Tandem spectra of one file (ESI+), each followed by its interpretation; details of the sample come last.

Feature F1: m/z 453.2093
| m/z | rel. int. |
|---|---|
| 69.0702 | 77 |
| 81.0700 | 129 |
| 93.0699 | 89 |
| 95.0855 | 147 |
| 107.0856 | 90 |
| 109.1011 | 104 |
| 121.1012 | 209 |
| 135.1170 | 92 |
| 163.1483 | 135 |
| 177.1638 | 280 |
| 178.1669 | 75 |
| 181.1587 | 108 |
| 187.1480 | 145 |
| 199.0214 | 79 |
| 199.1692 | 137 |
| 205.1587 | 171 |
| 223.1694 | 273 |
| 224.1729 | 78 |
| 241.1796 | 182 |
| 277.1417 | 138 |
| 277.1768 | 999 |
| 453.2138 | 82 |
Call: C21H34NaO9+; most likely C21H34O9 as [M+Na]+. No structure assigned. RT = 241 s

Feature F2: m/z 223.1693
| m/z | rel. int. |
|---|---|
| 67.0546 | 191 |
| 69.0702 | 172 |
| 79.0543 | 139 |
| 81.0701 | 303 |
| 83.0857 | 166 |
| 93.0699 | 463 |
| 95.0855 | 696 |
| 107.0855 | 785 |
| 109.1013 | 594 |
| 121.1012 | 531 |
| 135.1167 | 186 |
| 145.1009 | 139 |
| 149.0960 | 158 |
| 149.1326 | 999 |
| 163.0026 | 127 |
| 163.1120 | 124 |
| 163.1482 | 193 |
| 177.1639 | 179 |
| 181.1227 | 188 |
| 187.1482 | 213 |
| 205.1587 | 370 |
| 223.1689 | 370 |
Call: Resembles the [M+H-H2O]+ spectrum of Walleminone (C=C1CC(O)C(O)C(C)C(=O)CC2C1CC2(C)C, m/z 235.1693); the precursor differs by -C. Ion formula C14H23O2+. Treat the relationship as a lead only. May be an in-source fragment of F1. RT = 241 s

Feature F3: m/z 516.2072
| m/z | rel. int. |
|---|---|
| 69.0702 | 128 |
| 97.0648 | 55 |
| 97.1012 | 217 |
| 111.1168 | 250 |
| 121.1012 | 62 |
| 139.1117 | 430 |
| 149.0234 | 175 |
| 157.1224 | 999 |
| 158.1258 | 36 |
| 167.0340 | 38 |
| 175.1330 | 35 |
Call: Peaks explained: 157.1224 C9H17O2+, 149.0234 C8H5O3+, 139.1117 C9H15O+, 111.1168 C8H15+, 97.1012 C7H13+, 69.0702 C5H9+. Ion formula probably C23H34NO12+. RT = 242 s

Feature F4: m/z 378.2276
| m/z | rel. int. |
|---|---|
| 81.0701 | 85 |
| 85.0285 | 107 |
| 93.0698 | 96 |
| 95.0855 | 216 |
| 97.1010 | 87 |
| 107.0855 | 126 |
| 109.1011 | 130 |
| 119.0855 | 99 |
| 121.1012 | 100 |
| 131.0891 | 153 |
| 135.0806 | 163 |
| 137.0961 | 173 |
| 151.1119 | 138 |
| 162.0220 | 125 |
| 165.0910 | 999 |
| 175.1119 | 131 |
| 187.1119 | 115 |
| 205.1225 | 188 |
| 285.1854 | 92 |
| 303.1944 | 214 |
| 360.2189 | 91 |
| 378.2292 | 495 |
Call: Main product ions: 303.1944 C19H27O3+, 205.1225 C13H17O2+, 165.0910 C10H13O2+, 95.0855 C7H11+. Composition C21H32NO5+; not identified further. Class: Carboxylic acids and derivatives. RT = 242 s

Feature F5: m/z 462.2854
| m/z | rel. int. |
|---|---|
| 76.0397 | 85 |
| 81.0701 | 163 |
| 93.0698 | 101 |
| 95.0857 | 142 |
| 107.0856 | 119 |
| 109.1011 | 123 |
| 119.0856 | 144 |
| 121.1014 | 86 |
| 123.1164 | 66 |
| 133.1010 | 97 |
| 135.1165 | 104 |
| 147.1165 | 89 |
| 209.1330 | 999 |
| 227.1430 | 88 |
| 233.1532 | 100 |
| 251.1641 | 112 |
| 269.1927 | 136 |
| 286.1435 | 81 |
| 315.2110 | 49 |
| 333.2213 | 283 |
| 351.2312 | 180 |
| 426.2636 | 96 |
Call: Composition C26H40NO6+; not identified further. Class: Steroids and steroid derivatives. RT = 245 s

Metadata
Organism or sample type: Homo sapiens
Mass spectrometer: Q Exactive
Preparation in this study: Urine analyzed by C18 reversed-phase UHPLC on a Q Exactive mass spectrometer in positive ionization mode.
Method: C18 RP-UHPLC positive mode, Q Exactive
Clinical group: healthy
Material: urine
Study: SEED Grants - - Urine
